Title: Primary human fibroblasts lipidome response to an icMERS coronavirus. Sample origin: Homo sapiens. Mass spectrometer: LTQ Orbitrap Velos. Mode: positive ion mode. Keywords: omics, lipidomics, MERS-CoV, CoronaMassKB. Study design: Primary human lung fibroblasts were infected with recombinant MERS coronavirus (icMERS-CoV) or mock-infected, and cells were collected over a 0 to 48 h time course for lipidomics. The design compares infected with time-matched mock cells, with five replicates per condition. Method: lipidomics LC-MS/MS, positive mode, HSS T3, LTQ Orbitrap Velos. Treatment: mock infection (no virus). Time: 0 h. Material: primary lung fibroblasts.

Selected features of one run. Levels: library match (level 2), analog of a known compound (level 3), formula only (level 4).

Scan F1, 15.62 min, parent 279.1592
95.0486 7 C6H7O+
95.0849 8 C7H11+
107.0855 8 C8H11+
109.1014 14 C8H13+
119.8331 6
121.1017 11 C9H13+
134.0437 7
135.0800 9 C9H11O+
137.0966 11 C9H13O+
137.1321 9 C10H17+
149.0235 100 C8H5O3+
149.0967 11 C10H13O+
151.1116 8 C10H15O+
153.0910 14 C9H13O2+
173.1335 8
173.9409 6
181.1229 9 C11H17O2+ (loss of C5H6O2)
195.1382 12 C12H19O2+ (loss of C4H4O2)
201.9522 7
209.1523 8
221.1910 13
243.2109 18
252.2069 9
261.2211 37
268.7016 7
Annotation?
The ion is C16H23O4+. Likely class: Benzene and substituted derivatives. Confidence 0.98.
Ranked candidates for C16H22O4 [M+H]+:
10% Dibutyl phthalate, CCCCOC(=O)c1ccccc1C(=O)OCCCC
3% Octyl hydrogen phthalate, CCCCCCCCOC(=O)c1ccccc1C(=O)O
3% Diisobutyl phthalate, CC(C)COC(=O)c1ccccc1C(=O)OCC(C)C
84% not listed

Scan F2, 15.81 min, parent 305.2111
91.0539 13 C7H7+
95.0852 11 C7H11+
99.0437 23 C5H7O2+
107.0854 5 C8H11+
109.0646 9 C7H9O+
109.1010 12 C8H13+
113.0595 19 C6H9O2+
121.0278 4
121.1013 14 C9H13+
123.0805 11 C8H11O+
123.1168 100 C9H15+
127.0753 40 C7H11O2+
137.1322 13 C10H17+
141.0906 3
147.1165 6 C11H15+
149.0597 55 C9H9O2+
149.1324 4 C11H17+
151.1482 4
165.1272 13 C11H17O+
183.1379 11 C11H19O2+
201.1623 4
203.1075 6 C13H15O2+
212.2370 16
259.2428 4
269.2276 4
287.1997 10 C19H27O2+ (loss of H2O)
287.2362 9
305.2137 7 C19H29O3+ (precursor)
Annotation?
The ion is C19H29O3+. Confidence 0.98.

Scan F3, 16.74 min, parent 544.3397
104.1067 35 C5H14NO+
124.9996 2
184.0732 100 C5H15NO4P+
258.1091 2
398.3891 1
526.3309 7 C28H49NO6P+ (loss of H2O)
544.3391 12 C28H51NO7P+ (precursor)
Which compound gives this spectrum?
lysophosphatidylcholine; LPC 20:4; C28H50NO7P; [M+H]+.

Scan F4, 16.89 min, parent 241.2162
94.0785 27
97.1012 65 C7H13+
109.1017 44 C8H13+
111.1170 66 C8H15+
125.1328 57 C9H17+
141.1289 31
149.1321 58
164.2012 31
198.8942 46
198.9115 31
205.1943 43 C15H25+ (loss of 2 H2O)
223.1697 38
223.2057 100 C15H27O+ (loss of H2O)
Annotation?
The ion is C15H29O2+. Confidence 0.99.

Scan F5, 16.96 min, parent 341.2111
104.1378 2
105.0333 3
107.0488 9 C7H7O+
128.9534 7
135.0803 62 C9H11O+
137.1168 2
138.1268 3
148.1706 2
149.0596 4 C9H9O2+
149.0961 6 C10H13O+
151.0753 25 C9H11O2+
161.0976 2
161.1527 2
163.1118 100 C11H15O+
173.0955 3
175.1089 2
179.1063 3
191.1071 3
197.1156 3
201.1272 9 C14H17O+
206.2538 2
219.1379 30 C14H19O2+
239.7837 2
273.8869 2
275.2184 2
304.2786 2
323.1988 4
341.2137 14 C22H29O3+ (precursor)
What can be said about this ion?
The ion is C22H29O3+. Confidence 1.00.

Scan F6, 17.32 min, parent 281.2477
95.0854 46 C7H11+
109.1012 50 C8H13+
113.8870 15
115.8992 17
121.1013 19 C9H13+
123.1169 42 C9H15+
125.0205 15
157.8812 18
245.2273 35 C18H29+ (loss of 2 H2O)
258.9144 15
263.2376 34 C18H31O+ (loss of H2O)
265.0168 25
281.2445 100 C18H33O2+ (precursor)
Annotation?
The ion is C18H33O2+. Confidence 0.95.

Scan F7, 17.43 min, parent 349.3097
94.0624 2
95.0854 8 C7H11+
97.0646 11 C6H9O+
97.1012 3 C7H13+
109.1012 20 C8H13+
111.1168 7 C8H15+
121.1010 2 C9H13+
123.0807 7 C8H11O+
123.1170 14 C9H15+
125.0961 5 C8H13O+
125.1322 4 C9H17+
127.1112 4 C8H15O+
137.1326 9 C10H17+
139.1483 2 C10H19+
149.0586 3
149.1325 8 C11H17+
151.1482 12 C11H19+
165.1639 5 C12H21+
179.1796 2 C13H23+
191.1779 4
235.2419 4 C17H31+
241.0612 1
289.3485 1
331.2643 2
331.2988 3 C23H39O+ (loss of H2O)
349.3099 100 C23H41O2+ (precursor)
What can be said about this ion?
The ion is C23H41O2+. Confidence 0.97.

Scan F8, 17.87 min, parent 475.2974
94.8920 3
109.0495 3
118.1404 3
164.9215 3
239.1644 5
251.0459 6 C12H12O4P+
307.1090 48 C16H20O4P+
336.6793 3
348.1760 3
352.9568 3
363.1713 100 C20H28O4P+
419.2311 10
459.2505 3
Annotation?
C28H44O4P+; most likely C28H43O4P as [M+H]+. No structure assigned. Likely class: Organic phosphoric acids and derivatives. Confidence 0.97.
Ranked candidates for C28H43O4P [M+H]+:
35% bis(2,4-ditert-butylphenyl) hydrogen phosphate, CC(C)(C)c1ccc(OP(=O)(O)Oc2ccc(C(C)(C)C)cc2C(C)(C)C)c(C(C)(C)C)c1
65% not listed

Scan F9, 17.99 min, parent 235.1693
97.1009 5 C7H13+
111.1166 2 C8H15+
118.1227 1
119.0854 1 C9H11+
123.0439 3 C7H7O2+
128.9535 4
133.1010 1 C10H13+
137.0598 4 C8H9O2+ (loss of C7H14)
137.0963 1 C9H13O+ (loss of C6H10O)
139.0757 1 C8H11O2+ (loss of C7H12)
147.0802 1 C10H11O+ (loss of C5H12O)
147.1174 1 C11H15+ (loss of C4H8O2)
151.0753 11 C9H11O2+ (loss of C6H12)
161.0962 3 C11H13O+ (loss of C4H10O)
165.0910 16 C10H13O2+ (loss of C5H10)
175.1121 1 C12H15O+ (loss of C3H8O)
175.1480 1 C13H19+ (loss of C2H4O2)
179.1067 8 C11H15O2+ (loss of C4H8)
179.1420 1 C12H19O+ (loss of C3H4O)
189.0913 2
189.1637 2 C14H21+ (loss of CH2O2)
193.1226 3 C12H17O2+ (loss of C3H6)
193.1583 1 C13H21O+ (loss of C2H2O)
207.1018 2
207.1741 2 C14H23O+ (loss of CO)
217.1584 5 C15H21O+ (loss of H2O)
217.1958 1
235.1693 100 C15H23O2+ (precursor)
What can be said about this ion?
The ion is C15H23O2+. Confidence 1.00.

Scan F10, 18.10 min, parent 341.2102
105.0336 6 C7H5O+
117.0693 4
123.1275 1
128.9532 6
135.0807 10 C9H11O+
139.0724 4
149.0597 37 C9H9O2+
151.0752 7 C9H11O2+
155.0681 7
155.1655 2
172.8400 2
176.8775 2
191.1429 2
197.1146 9
201.1266 2
219.1380 100 C14H19O2+
225.1455 5
239.1612 4
257.1547 3
281.2089 4
341.2139 19 C22H29O3+ (precursor)
What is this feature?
C22H29O3+; most likely C22H28O3 as [M+H]+. No structure assigned. Confidence 0.98.

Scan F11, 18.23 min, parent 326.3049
95.0854 2
97.1010 2
109.1010 2
111.1169 1
123.1168 1
153.0695 1
164.9206 2
224.9792 2
233.0361 2
266.9885 3
270.1715 3
284.2947 24 C18H38NO+ (loss of C2H2O)
298.3103 100 C19H40NO+ (loss of CO)
308.2924 1
326.3052 49 C20H40NO2+ (precursor)
What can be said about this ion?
The ion is C20H40NO2+. Confidence 1.00.

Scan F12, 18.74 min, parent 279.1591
95.0854 13 C7H11+
109.1010 14 C8H13+
123.1164 9 C9H15+
137.1315 8 C10H17+
149.0234 100 C8H5O3+
163.1477 11 C12H19+
201.0452 13
261.2212 29
Identity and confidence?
C16H23O4+; most likely C16H22O4 as [M+H]+. No structure assigned. Likely class: Benzene and substituted derivatives. Confidence 0.98.
Ranked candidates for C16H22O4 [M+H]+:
30% Dibutyl phthalate, CCCCOC(=O)c1ccccc1C(=O)OCCCC
5% Diisobutyl phthalate, CC(C)COC(=O)c1ccccc1C(=O)OCC(C)C
65% not listed

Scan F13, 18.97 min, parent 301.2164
100.0509 1
135.0807 2
149.0601 3 C9H9O2+
175.1103 1
188.0833 7
189.0909 18 C12H13O2+
189.2393 1
203.1115 1
209.8040 1
215.1071 1
216.1149 3
217.1223 74 C14H17O2+ (loss of C6H12)
231.1367 1
240.2292 3
245.1530 1
283.2041 2
301.2160 100 C20H29O2+ (precursor)
Identity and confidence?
The ion is C20H29O2+. Confidence 1.00.

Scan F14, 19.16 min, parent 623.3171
125.1653 3
133.8203 3
176.9927 4 C3H7NaO5P+
184.0709 4
185.1602 2
191.8031 2
203.0527 7 C6H12NaO6+
208.8739 3
248.1637 3
265.0078 19 C6H11NaO8P+
283.0186 38 C6H13NaO9P+
304.2679 2
308.7290 3
341.3048 29 C21H41O3+
344.2233 3
357.0572 4 C11H18O11P+
381.3006 4 C23H41O4+
415.8961 2
431.4727 2
443.2529 50 C21H41NaO6P+
449.6641 2
461.2628 13 C21H43NaO7P+
465.8462 3
485.3807 19
605.3027 8
623.3160 100 C27H53NaO12P+ (precursor)
Which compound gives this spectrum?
[M+Na]+ of LPI 18:0, C27H53O12P. Confidence 0.91.

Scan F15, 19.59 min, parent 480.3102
93.0703 2
95.0855 11 C7H11+
97.1010 5 C7H13+
107.0855 4
109.1009 7 C8H13+
111.1171 4
121.1017 6 C9H13+
121.9214 2
123.1171 5 C9H15+
124.9999 10
135.1167 9 C10H15+
149.1326 4 C11H17+
151.1475 4
163.0160 15 C5H8O4P+
164.0188 4
181.0275 5
195.1392 4
247.2430 3
248.0445 2
308.2956 4 C20H38NO+
331.7693 2
339.2894 100 C21H39O3+
350.2291 2
419.2676 3
420.2603 20
421.2698 4
462.6770 3
467.1534 2
Identity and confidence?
[M+H]+ of LPE 18:1, C23H46NO7P (rule-based lipid annotation).

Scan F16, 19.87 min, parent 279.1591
95.0852 8 C7H11+
105.8814 7
109.1012 11 C8H13+
146.0609 6
149.0235 100 C8H5O3+
172.2144 7
173.1350 7
201.0484 9
246.1404 7
261.2214 13
Best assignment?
C16H23O4+; most likely C16H22O4 as [M+H]+. No structure assigned. Likely class: Benzene and substituted derivatives. Confidence 0.98.
Ranked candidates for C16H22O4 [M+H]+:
35% Dibutyl phthalate, CCCCOC(=O)c1ccccc1C(=O)OCCCC
4% Octyl hydrogen phthalate, CCCCCCCCOC(=O)c1ccccc1C(=O)O
3% Diisobutyl phthalate, CC(C)COC(=O)c1ccccc1C(=O)OCC(C)C
58% not listed

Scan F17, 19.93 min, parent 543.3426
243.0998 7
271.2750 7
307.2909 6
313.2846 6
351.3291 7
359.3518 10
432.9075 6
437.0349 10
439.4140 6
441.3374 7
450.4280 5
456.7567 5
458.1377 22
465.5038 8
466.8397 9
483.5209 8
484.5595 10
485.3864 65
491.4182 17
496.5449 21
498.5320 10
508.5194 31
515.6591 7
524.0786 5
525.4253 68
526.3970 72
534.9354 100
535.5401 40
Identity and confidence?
Not annotated.

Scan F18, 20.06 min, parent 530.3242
93.0693 3
95.0862 3
97.0799 2
107.0853 3
109.1008 3
111.9286 2
113.0502 2
113.8837 2
133.1012 34 C10H13+
145.1030 3
149.0706 2
149.0961 8 C10H13O+
171.1019 10 C9H15O3+
189.1131 5
259.2431 2
383.2833 3
389.3050 100 C25H41O3+
408.1735 2
424.4499 2
432.4880 2
444.9540 2
464.8243 2
494.2632 2
Annotation?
[M+H]+ of LPE 22:4, C27H48NO7P (rule-based lipid annotation).

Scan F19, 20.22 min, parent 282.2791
93.0701 5 C7H9+
95.0853 27 C7H11+
97.1011 10 C7H13+
109.1010 25 C8H13+
111.1170 11 C8H15+
121.1011 15 C9H13+
123.1167 21 C9H15+
129.0909 7
133.0861 7
135.1170 17 C10H15+
137.1327 9 C10H17+
141.1269 5 C9H17O+
149.1332 9 C11H17+
151.1483 6 C11H19+
157.1221 4
163.1481 7
177.1644 7
195.0487 4
205.1007 6
227.1204 5
237.9702 4
247.2437 13
258.9352 4
265.1597 5
265.2119 4
265.2533 11 C18H33O+ (loss of NH3)
282.2790 100 C18H36NO+ (precursor)
Best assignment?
The ion is C18H36NO+. Confidence 1.00.

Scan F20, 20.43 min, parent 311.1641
95.0854 1 C7H11+
97.1009 1 C7H13+
109.1010 2 C8H13+
111.1167 1 C8H15+
121.0285 2
121.1014 1 C9H13+
123.1167 1 C9H15+
128.9537 1
135.0441 37 C8H7O2+ methylenedioxybenzyl or methoxybenzoyl
135.0805 1
135.1175 1 C10H15+ (*c1ccc(C(C)(C)C)cc1)
137.1325 1 C10H17+
149.1325 1 C11H17+
151.1484 1
161.0962 49 C11H13O+ (*C(=O)c1ccc(C(C)(C)C)cc1)
165.1632 1
177.0546 7 C10H9O3+ (*C(=O)CC(=O)c1ccc(OC)cc1)
191.1790 1
198.1479 2
203.1068 3 C13H15O2+ (*C(=O)CC(=O)c1ccc(C(C)(C)C)cc1)
255.1016 3 C16H15O3+ (*c1ccc(C(=O)CC(=O)c2ccc(OC)cc2)cc1)
311.1642 100 C20H23O3+ (precursor)
Identity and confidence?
C20H22O3, seen as [M+H]+. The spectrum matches Avobenzone, COc1ccc(C(=O)CC(=O)c2ccc(C(C)(C)C)cc2)cc1 (MSI level 2). Class: Phenylpropanoids and polyketides / Linear 1,3-diarylpropanoids.

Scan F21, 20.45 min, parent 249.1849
97.1012 1 C7H13+
107.0487 2 C7H7O+
109.1010 7 C8H13+
118.1225 6
123.0809 2 C8H11O+
123.1162 1 C9H15+
132.1383 15
133.0656 1 C9H9O+
135.0804 23 C9H11O+
137.0594 1 C8H9O2+
137.0966 1 C9H13O+
147.0801 3 C10H11O+
149.0602 2 C9H9O2+
149.0960 9 C10H13O+
151.0754 16 C9H11O2+ (loss of C7H14)
161.0961 6 C11H13O+ (loss of C5H12O)
163.1122 5 C11H15O+ (loss of C5H10O)
165.0912 4 C10H13O2+ (loss of C6H12)
175.1118 16 C12H15O+ (loss of C4H10O)
177.1270 3 C12H17O+ (loss of C4H8O)
179.1066 7 C11H15O2+ (loss of C5H10)
189.1281 4 C13H17O+ (loss of C3H8O)
191.1429 3 C13H19O+ (loss of C3H6O)
193.1224 15 C12H17O2+ (loss of C4H8)
207.1264 2
231.1743 9 C16H23O+ (loss of H2O)
231.2110 2
249.1848 100 C16H25O2+ (precursor)
Best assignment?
C16H25O2+; most likely C16H24O2 as [M+H]+. No structure assigned. Confidence 0.95.

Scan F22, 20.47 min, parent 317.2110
111.1164 1 C8H15+
115.9741 1
121.1587 1
135.0805 8 C9H11O+
149.0598 8 C9H9O2+
160.9216 1
163.0751 1 C10H11O2+
163.1493 1
187.1124 1 C13H15O+
191.1069 9 C12H15O2+
194.1972 1
233.1179 1 C14H17O3+ (loss of C6H12)
261.1837 1 C17H25O2+ (loss of C3H4O)
289.2159 1 C19H29O2+ (loss of CO)
317.2111 100 C20H29O3+ (precursor)
Annotation?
The ion is C20H29O3+. Confidence 0.99.
